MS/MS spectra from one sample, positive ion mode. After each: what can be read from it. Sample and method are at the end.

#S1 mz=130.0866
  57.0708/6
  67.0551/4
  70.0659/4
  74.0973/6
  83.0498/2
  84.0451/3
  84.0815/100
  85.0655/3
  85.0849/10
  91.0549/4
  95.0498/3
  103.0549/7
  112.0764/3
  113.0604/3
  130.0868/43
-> Composition C6H12NO2+; not identified further. Observed at 424 s.
Fragment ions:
  57.0708 C4H9+ (C2H3NO2 lost)
  67.0551 C5H7+ (CH5NO2 lost)
  74.0973 C4H12N+ (C2O2 lost)
  84.0815 C5H10N+ (CH2O2 lost)
  130.0868 precursor

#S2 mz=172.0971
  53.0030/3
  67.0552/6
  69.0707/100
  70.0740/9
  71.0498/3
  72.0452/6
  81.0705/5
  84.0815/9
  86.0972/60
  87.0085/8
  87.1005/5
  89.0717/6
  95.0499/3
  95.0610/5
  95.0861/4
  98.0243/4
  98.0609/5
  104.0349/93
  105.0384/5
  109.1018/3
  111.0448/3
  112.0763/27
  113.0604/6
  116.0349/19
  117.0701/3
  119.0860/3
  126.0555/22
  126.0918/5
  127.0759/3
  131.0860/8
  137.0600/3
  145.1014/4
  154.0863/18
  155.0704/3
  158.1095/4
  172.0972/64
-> Composition C8H14NO3+; not identified further. May be an in-source fragment. Observed at 426 s.
Fragment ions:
  67.0552 C5H7+
  69.0707 C5H9+
  72.0452 C3H6NO+
  81.0705 C6H9+ (C2H5NO3 lost)
  84.0815 C5H10N+ (C3H4O3 lost)
  86.0972 C5H12N+ (C3H2O3 lost)
  87.0085 C3H3O3+ (C5H11N lost)
  98.0243 C4H4NO2+ (C4H10O lost)
  98.0609 C5H8NO+ (C3H6O2 lost)
  104.0349 C3H6NO3+ (C5H8 lost)
  112.0763 C6H10NO+ (C2H4O2 lost)
  113.0604 C6H9O2+ (C2H5NO lost)
  116.0349 C4H6NO3+ (C4H8 lost)
  126.0555 C6H8NO2+ (C2H6O lost)
  126.0918 C7H12NO+ (CH2O2 lost)
  154.0863 C8H12NO2+ (H2O lost)
  172.0972 precursor

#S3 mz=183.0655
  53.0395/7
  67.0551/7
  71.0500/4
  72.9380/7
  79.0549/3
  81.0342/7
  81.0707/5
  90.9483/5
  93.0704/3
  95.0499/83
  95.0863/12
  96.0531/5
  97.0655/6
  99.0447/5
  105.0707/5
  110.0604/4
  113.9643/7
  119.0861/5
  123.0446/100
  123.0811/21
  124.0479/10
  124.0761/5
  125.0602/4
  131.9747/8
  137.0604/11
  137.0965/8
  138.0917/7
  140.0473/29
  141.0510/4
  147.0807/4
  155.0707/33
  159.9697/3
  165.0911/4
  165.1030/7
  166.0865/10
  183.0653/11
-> Ion C9H11O4+, likely [M+H]+ of C9H10O4; structure open. Observed at 427 s.
Possible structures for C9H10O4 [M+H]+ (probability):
  Syringaldehyde, COc1cc(C=O)cc(OC)c1O, p=0.14
  5-hydroxy-2,4-dimethoxybenzaldehyde, COc1cc(OC)c(C=O)cc1O, p=0.03
  4-hydroxy-2,5-dimethoxybenzaldehyde, COc1cc(C=O)c(OC)cc1O, p=0.03
  not listed, p=0.80
Fragment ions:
  53.0395 C4H5+
  67.0551 C5H7+
  71.0500 C4H7O+
  81.0342 C5H5O+
  81.0707 C6H9+
  95.0499 C6H7O+ (C3H4O3 lost)
  95.0863 C7H11+ (C2O4 lost)
  97.0655 C6H9O+ (C3H2O3 lost)
  99.0447 C5H7O2+ (C4H4O2 lost)
  105.0707 C8H9+ (CH2O4 lost)
  123.0446 C7H7O2+ (C2H4O2 lost)
  137.0604 C8H9O2+ (CH2O2 lost)
  140.0473 C7H8O3+•
  155.0707 C8H11O3+ (CO lost)
  183.0653 precursor

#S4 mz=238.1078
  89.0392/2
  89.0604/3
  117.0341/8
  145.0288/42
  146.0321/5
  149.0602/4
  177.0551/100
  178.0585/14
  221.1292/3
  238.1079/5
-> Composition C12H16NO4+; not identified further. Class: Cinnamic acids and derivatives. Observed at 429 s.
Fragment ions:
  117.0341 C8H5O+
  145.0288 C9H5O2+ (C3H11NO2 lost)
  149.0602 C9H9O2+ (C3H7NO2 lost)
  177.0551 C10H9O3+ (C2H7NO lost)
  238.1079 precursor

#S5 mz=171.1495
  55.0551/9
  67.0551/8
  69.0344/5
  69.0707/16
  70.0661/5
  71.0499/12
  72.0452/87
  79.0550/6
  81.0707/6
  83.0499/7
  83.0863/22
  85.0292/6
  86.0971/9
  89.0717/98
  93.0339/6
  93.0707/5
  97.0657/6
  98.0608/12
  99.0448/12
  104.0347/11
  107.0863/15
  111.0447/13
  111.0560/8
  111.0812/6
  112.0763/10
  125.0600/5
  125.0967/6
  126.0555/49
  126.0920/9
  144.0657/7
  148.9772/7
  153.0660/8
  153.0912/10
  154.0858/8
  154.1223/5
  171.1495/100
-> Ion C9H19N2O+, likely [M+H]+ of C9H18N2O; structure open. Observed at 429 s.
Possible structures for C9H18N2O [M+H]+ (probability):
  3-Cyclohexyl-1,1-dimethylurea, CN(C)C(=O)NC1CCCCC1, p=0.19
  not listed, p=0.81
Fragment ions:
  55.0551 C4H7+
  67.0551 C5H7+
  69.0344 C4H5O+
  69.0707 C5H9+
  70.0661 C4H8N+
  71.0499 C4H7O+
  72.0452 C3H6NO+ (C6H13N lost)
  79.0550 C6H7+ (C3H12N2O lost)
  81.0707 C6H9+ (C3H10N2O lost)
  83.0499 C5H7O+ (C4H12N2 lost)
  83.0863 C6H11+ (C3H8N2O lost)
  86.0971 C5H12N+ (C4H7NO lost)
  89.0717 C3H9N2O+ (C6H10 lost)
  93.0339 C6H5O+ (C3H14N2 lost)
  93.0707 C7H9+ (C2H10N2O lost)
  97.0657 C6H9O+ (C3H10N2 lost)
  98.0608 C5H8NO+ (C4H11N lost)
  107.0863 C8H11+ (CH8N2O lost)
  111.0812 C7H11O+ (C2H8N2 lost)
  112.0763 C6H10NO+ (C3H9N lost)
  125.0967 C8H13O+ (CH6N2 lost)
  126.0920 C7H12NO+ (C2H7N lost)
  171.1495 precursor

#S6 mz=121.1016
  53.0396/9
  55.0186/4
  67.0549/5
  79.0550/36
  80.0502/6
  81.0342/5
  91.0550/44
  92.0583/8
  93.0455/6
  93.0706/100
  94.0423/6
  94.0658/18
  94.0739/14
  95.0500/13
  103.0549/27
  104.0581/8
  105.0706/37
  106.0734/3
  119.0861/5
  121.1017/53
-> Composition C9H13+; not identified further. Observed at 433 s.
Fragment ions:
  53.0396 C4H5+ (C5H8 lost)
  67.0549 C5H7+ (C4H6 lost)
  79.0550 C6H7+ (C3H6 lost)
  91.0550 C7H7+ (C2H6 lost)
  93.0706 C7H9+ (C2H4 lost)
  105.0706 C8H9+ (CH4 lost)
  121.1017 precursor

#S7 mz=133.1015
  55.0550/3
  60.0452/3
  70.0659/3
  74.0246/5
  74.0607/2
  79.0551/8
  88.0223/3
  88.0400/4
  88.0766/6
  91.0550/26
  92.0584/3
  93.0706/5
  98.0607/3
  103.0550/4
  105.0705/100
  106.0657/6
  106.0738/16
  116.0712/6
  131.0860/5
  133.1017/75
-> Composition C10H13+; not identified further. Observed at 434 s.
Fragment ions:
  79.0551 C6H7+ (C4H6 lost)
  91.0550 C7H7+ (C3H6 lost)
  93.0706 C7H9+ (C3H4 lost)
  103.0550 C8H7+ (C2H6 lost)
  105.0705 C8H9+ (C2H4 lost)
  133.1017 precursor

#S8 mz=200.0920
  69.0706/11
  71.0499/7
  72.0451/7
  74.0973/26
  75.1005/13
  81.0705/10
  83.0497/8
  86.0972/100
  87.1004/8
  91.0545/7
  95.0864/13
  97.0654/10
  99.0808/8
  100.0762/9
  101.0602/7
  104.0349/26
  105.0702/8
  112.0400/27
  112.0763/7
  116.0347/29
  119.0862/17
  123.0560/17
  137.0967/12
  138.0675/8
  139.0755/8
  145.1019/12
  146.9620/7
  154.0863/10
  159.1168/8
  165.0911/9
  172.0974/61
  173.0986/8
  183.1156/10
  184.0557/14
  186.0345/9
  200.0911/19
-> Composition C9H14NO4+; not identified further. Observed at 440 s.
Fragment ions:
  69.0706 C5H9+
  71.0499 C4H7O+
  72.0451 C3H6NO+
  81.0705 C6H9+
  83.0497 C5H7O+
  86.0972 C5H12N+
  91.0545 C7H7+
  95.0864 C7H11+
  97.0654 C6H9O+
  99.0808 C6H11O+
  100.0762 C5H10NO+
  101.0602 C5H9O2+ (C4H5NO2 lost)
  104.0349 C3H6NO3+ (C6H8O lost)
  105.0702 C8H9+ (CH5NO4 lost)
  112.0400 C5H6NO2+ (C4H8O2 lost)
  112.0763 C6H10NO+ (C3H4O3 lost)
  116.0347 C4H6NO3+ (C5H8O lost)
  139.0755 C8H11O2+ (CH3NO2 lost)
  154.0863 C8H12NO2+ (CH2O2 lost)
  172.0974 C8H14NO3+ (CO lost)
  200.0911 precursor

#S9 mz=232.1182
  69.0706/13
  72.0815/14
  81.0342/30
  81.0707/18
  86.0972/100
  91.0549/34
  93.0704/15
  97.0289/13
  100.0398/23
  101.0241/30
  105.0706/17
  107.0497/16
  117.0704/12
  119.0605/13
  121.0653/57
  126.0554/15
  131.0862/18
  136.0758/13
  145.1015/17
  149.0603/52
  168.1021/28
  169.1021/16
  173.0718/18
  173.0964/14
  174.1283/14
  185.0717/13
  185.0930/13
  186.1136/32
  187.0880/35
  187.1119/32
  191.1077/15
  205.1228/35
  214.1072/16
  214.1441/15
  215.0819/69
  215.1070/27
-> Ion C10H18NO5+, likely [M+H]+ of C10H17NO5; structure open. Class: Carboxylic acids and derivatives. Observed at 459 s.
Fragment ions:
  69.0706 C5H9+
  72.0815 C4H10N+
  81.0342 C5H5O+
  81.0707 C6H9+
  86.0972 C5H12N+
  91.0549 C7H7+
  93.0704 C7H9+
  97.0289 C5H5O2+
  100.0398 C4H6NO2+
  101.0241 C4H5O3+
  105.0706 C8H9+
  107.0497 C7H7O+
  117.0704 C9H9+
  121.0653 C8H9O+
  126.0554 C6H8NO2+
  136.0758 C8H10NO+ (C2H8O4 lost)
  149.0603 C9H9O2+ (CH9NO3 lost)
  168.1021 C9H14NO2+ (CH2O2 + H2O lost)
  186.1136 C9H16NO3+ (CH2O2 lost)

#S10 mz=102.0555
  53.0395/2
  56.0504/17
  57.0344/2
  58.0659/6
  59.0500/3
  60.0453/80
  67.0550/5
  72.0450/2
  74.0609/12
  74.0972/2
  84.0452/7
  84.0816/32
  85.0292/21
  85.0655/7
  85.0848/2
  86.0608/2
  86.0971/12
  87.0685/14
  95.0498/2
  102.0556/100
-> Composition C4H8NO2+; not identified further. Observed at 461 s.
Fragment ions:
  56.0504 C3H6N+ (CH2O2 lost)
  58.0659 C3H8N+ (CO2 lost)
  60.0453 C2H6NO+ (C2H2O lost)
  74.0609 C3H8NO+ (CO lost)
  84.0452 C4H6NO+ (H2O lost)
  85.0292 C4H5O2+ (NH3 lost)
  102.0556 precursor

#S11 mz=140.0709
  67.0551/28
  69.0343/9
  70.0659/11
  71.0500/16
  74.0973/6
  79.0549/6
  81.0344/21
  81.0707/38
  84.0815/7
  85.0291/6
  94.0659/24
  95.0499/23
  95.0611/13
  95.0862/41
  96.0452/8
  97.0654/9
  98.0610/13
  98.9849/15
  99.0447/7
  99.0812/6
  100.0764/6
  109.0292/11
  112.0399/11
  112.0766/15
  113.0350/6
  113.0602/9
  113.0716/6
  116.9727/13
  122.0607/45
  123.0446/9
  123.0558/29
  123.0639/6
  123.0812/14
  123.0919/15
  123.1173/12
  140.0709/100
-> Composition C7H10NO2+; not identified further. Observed at 462 s.
Fragment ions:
  67.0551 C5H7+ (C2H3NO2 lost)
  69.0343 C4H5O+ (C3H5NO lost)
  70.0659 C4H8N+ (C3H2O2 lost)
  71.0500 C4H7O+ (C3H3NO lost)
  79.0549 C6H7+ (CH3NO2 lost)
  81.0344 C5H5O+ (C2H5NO lost)
  81.0707 C6H9+ (CHNO2 lost)
  84.0815 C5H10N+ (C2O2 lost)
  85.0291 C4H5O2+ (C3H5N lost)
  94.0659 C6H8N+ (CH2O2 lost)
  95.0499 C6H7O+ (CH3NO lost)
  96.0452 C5H6NO+ (C2H4O lost)
  97.0654 C6H9O+ (HNCO lost)
  98.0610 C5H8NO+ (C2H2O lost)
  99.0447 C5H7O2+ (C2H3N lost)
  109.0292 C6H5O2+ (CH5N lost)
  112.0399 C5H6NO2+ (C2H4 lost)
  112.0766 C6H10NO+ (CO lost)
  113.0602 C6H9O2+ (HCN lost)
  122.0607 C7H8NO+ (H2O lost)
  123.0446 C7H7O2+ (NH3 lost)
  140.0709 precursor

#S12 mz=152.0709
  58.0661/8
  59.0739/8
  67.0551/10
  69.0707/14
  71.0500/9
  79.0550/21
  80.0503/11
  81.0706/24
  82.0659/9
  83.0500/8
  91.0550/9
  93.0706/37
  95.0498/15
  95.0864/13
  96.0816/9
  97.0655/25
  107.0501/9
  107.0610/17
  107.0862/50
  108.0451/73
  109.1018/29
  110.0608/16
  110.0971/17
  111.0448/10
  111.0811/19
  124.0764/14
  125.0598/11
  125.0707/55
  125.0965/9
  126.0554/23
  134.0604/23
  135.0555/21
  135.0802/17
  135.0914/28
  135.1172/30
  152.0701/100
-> Composition C8H10NO2+; not identified further. Observed at 462 s.
Fragment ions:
  67.0551 C5H7+ (C3H3NO2 lost)
  69.0707 C5H9+ (C3HNO2 lost)
  71.0500 C4H7O+ (C4H3NO lost)
  79.0550 C6H7+ (C2H3NO2 lost)
  80.0503 C5H6N+ (C3H4O2 lost)
  81.0706 C6H9+ (C2HNO2 lost)
  82.0659 C5H8N+ (C3H2O2 lost)
  83.0500 C5H7O+ (C3H3NO lost)
  91.0550 C7H7+ (CH3NO2 lost)
  93.0706 C7H9+ (CHNO2 lost)
  95.0498 C6H7O+ (C2H3NO lost)
  96.0816 C6H10N+ (C2O2 lost)
  97.0655 C6H9O+ (C2HNO lost)
  107.0501 C7H7O+ (CH3NO lost)
  108.0451 C6H6NO+ (C2H4O lost)
  110.0608 C6H8NO+ (C2H2O lost)
  111.0448 C6H7O2+ (C2H3N lost)
  124.0764 C7H10NO+ (CO lost)
  125.0598 C7H9O2+ (HCN lost)
  126.0554 C6H8NO2+ (C2H2 lost)
  134.0604 C8H8NO+ (H2O lost)
  152.0701 precursor

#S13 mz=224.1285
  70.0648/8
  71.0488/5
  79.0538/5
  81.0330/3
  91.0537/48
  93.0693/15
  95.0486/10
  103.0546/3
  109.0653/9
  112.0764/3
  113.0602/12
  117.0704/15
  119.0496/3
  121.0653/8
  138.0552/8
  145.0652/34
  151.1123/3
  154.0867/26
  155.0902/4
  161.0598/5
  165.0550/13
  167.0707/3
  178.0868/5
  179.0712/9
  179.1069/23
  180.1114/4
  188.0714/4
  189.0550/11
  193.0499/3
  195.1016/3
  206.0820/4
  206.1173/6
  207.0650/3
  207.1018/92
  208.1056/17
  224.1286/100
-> Composition C12H18NO3+; not identified further. Observed at 463 s.
Fragment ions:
  71.0488 C4H7O+
  79.0538 C6H7+
  109.0653 C7H9O+
  113.0602 C6H9O2+
  117.0704 C9H9+
  121.0653 C8H9O+
  145.0652 C10H9O+ (C2H9NO2 lost)
  154.0867 C8H12NO2+ (C4H6O lost)
  161.0598 C10H9O2+ (C2H9NO lost)
  165.0550 C9H9O3+ (C3H9N lost)
  178.0868 C10H12NO2+ (C2H6O lost)
  179.0712 C10H11O3+ (C2H7N lost)
  179.1069 C11H15O2+ (CH3NO lost)
  207.1018 C12H15O3+ (NH3 lost)
  224.1286 precursor

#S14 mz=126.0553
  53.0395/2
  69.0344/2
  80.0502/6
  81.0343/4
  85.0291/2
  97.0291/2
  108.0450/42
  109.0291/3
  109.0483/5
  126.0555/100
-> Composition C6H8NO2+; not identified further. Observed at 468 s.
Fragment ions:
  53.0395 C4H5+ (C2H3NO2 lost)
  69.0344 C4H5O+ (C2H3NO lost)
  80.0502 C5H6N+ (CH2O2 lost)
  81.0343 C5H5O+ (CH3NO lost)
  97.0291 C5H5O2+ (CH3N lost)
  108.0450 C6H6NO+ (H2O lost)
  109.0291 C6H5O2+ (NH3 lost)
  126.0555 precursor

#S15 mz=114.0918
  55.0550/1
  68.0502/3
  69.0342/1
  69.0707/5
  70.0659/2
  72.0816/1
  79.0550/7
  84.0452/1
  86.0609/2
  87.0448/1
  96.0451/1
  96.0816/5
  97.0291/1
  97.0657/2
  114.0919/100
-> Composition C6H12NO+; not identified further. Observed at 468 s.
Fragment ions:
  55.0550 C4H7+ (C2H5NO lost)
  68.0502 C4H6N+ (C2H6O lost)
  69.0342 C4H5O+ (C2H7N lost)
  69.0707 C5H9+ (CH3NO lost)
  70.0659 C4H8N+ (C2H4O lost)
  72.0816 C4H10N+ (C2H2O lost)
  79.0550 C6H7+ (H2O + NH3 lost)
  84.0452 C4H6NO+ (C2H6 lost)
  86.0609 C4H8NO+ (C2H4 lost)
  96.0816 C6H10N+ (H2O lost)
  97.0657 C6H9O+ (NH3 lost)
  114.0919 precursor

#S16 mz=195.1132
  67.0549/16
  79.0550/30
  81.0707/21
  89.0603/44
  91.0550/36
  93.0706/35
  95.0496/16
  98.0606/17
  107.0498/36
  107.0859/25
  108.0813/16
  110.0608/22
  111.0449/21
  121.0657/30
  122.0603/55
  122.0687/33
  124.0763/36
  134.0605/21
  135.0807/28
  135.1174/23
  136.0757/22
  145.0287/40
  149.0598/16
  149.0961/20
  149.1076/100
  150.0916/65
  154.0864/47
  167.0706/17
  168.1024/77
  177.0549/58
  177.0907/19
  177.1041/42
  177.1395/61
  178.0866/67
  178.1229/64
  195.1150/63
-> Composition C10H15N2O2+; not identified further. Observed at 470 s.
Fragment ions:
  67.0549 C5H7+
  79.0550 C6H7+
  81.0707 C6H9+
  91.0550 C7H7+
  93.0706 C7H9+
  95.0496 C6H7O+
  98.0606 C5H8NO+ (C5H7NO lost)
  107.0498 C7H7O+ (C3H8N2O lost)
  107.0859 C8H11+ (C2H4N2O2 lost)
  108.0813 C7H10N+ (C3H5NO2 lost)
  110.0608 C6H8NO+ (C4H7NO lost)
  111.0449 C6H7O2+ (C4H8N2 lost)
  121.0657 C8H9O+ (C2H6N2O lost)
  122.0603 C7H8NO+ (C3H7NO lost)
  124.0763 C7H10NO+ (C3H5NO lost)
  134.0605 C8H8NO+ (C2H7NO lost)
  135.0807 C9H11O+ (CH4N2O lost)
  136.0757 C8H10NO+ (C2H5NO lost)
  149.0598 C9H9O2+ (CH6N2 lost)
  149.1076 C9H13N2+ (CH2O2 lost)
  150.0916 C9H12NO+ (CH3NO lost)
  154.0864 C8H12NO2+ (C2H3N lost)
  168.1024 C9H14NO2+ (HCN lost)
  177.1041 C10H13N2O+ (H2O lost)
  178.0866 C10H12NO2+ (NH3 lost)
  195.1150 precursor

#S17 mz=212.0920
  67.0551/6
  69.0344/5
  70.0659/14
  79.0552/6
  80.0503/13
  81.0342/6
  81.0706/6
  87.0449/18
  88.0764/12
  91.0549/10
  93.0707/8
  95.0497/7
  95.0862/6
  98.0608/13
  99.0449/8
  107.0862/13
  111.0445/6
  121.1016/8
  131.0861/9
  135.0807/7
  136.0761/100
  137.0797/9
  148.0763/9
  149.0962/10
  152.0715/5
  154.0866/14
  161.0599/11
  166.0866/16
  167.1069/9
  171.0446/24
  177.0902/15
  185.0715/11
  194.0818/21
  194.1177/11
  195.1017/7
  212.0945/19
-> Composition C10H14NO4+; not identified further. Observed at 471 s.
Fragment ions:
  67.0551 C5H7+
  69.0344 C4H5O+
  70.0659 C4H8N+
  79.0552 C6H7+
  80.0503 C5H6N+
  81.0342 C5H5O+
  81.0706 C6H9+
  87.0449 C4H7O2+
  88.0764 C4H10NO+
  91.0549 C7H7+
  93.0707 C7H9+
  95.0497 C6H7O+
  95.0862 C7H11+
  98.0608 C5H8NO+
  99.0449 C5H7O2+
  107.0862 C8H11+
  111.0445 C6H7O2+
  121.1016 C9H13+ (CHNO4 lost)
  135.0807 C9H11O+ (CH3NO3 lost)
  136.0761 C8H10NO+ (C2H4O3 lost)
  148.0763 C9H10NO+ (CH2O2 + H2O lost)
  152.0715 C8H10NO2+ (C2H4O2 lost)
  154.0866 C8H12NO2+ (C2H2O2 lost)
  166.0866 C9H12NO2+ (CH2O2 lost)
  194.0818 C10H12NO3+ (H2O lost)
  212.0945 precursor

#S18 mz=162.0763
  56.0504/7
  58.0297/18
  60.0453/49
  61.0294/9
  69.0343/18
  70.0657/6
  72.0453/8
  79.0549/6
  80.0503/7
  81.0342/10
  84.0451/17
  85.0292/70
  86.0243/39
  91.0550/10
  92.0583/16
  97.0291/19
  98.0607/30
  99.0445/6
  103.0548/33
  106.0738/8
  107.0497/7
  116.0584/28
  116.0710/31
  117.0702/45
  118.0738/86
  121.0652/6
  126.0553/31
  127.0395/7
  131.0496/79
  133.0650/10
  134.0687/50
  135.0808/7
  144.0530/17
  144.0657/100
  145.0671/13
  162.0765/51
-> Composition C6H12NO4+; not identified further. Observed at 471 s.
Possible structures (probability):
  2-amino-3,4,5,6-tetrahydroxyhexanal, NC(C=O)C(O)C(O)C(O)CO as [M+H-H2O]+, p=0.11
  Glucosamine, NC1C(O)OC(CO)C(O)C1O as [M+H-H2O]+, p=0.05
  3-amino-2,3-dideoxy-scyllo-inosose, NC1CC(=O)C(O)C(O)C1O as [M+H]+, p=0.03
  not listed, p=0.81
Fragment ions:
  56.0504 C3H6N+
  58.0297 C2H4NO+
  60.0453 C2H6NO+
  61.0294 C2H5O2+
  69.0343 C4H5O+ (C2H7NO3 lost)
  70.0657 C4H8N+ (C2H4O4 lost)
  72.0453 C3H6NO+ (C3H6O3 lost)
  80.0503 C5H6N+ (CH6O4 lost)
  81.0342 C5H5O+ (CH7NO3 lost)
  84.0451 C4H6NO+ (C2H6O3 lost)
  85.0292 C4H5O2+ (C2H7NO2 lost)
  86.0243 C3H4NO2+ (C3H8O2 lost)
  97.0291 C5H5O2+ (CH7NO2 lost)
  98.0607 C5H8NO+ (CH2O2 + H2O lost)
  99.0445 C5H7O2+ (CH5NO2 lost)
  116.0710 C5H10NO2+ (CH2O2 lost)
  126.0553 C6H8NO2+ (2 H2O lost)
  127.0395 C6H7O3+ (H2O + NH3 lost)
  144.0657 C6H10NO3+ (H2O lost)
  162.0765 precursor

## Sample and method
Organism: Cyrtopodium glutiniferum
Mass spectrometer: Q Exactive Plus
Preparation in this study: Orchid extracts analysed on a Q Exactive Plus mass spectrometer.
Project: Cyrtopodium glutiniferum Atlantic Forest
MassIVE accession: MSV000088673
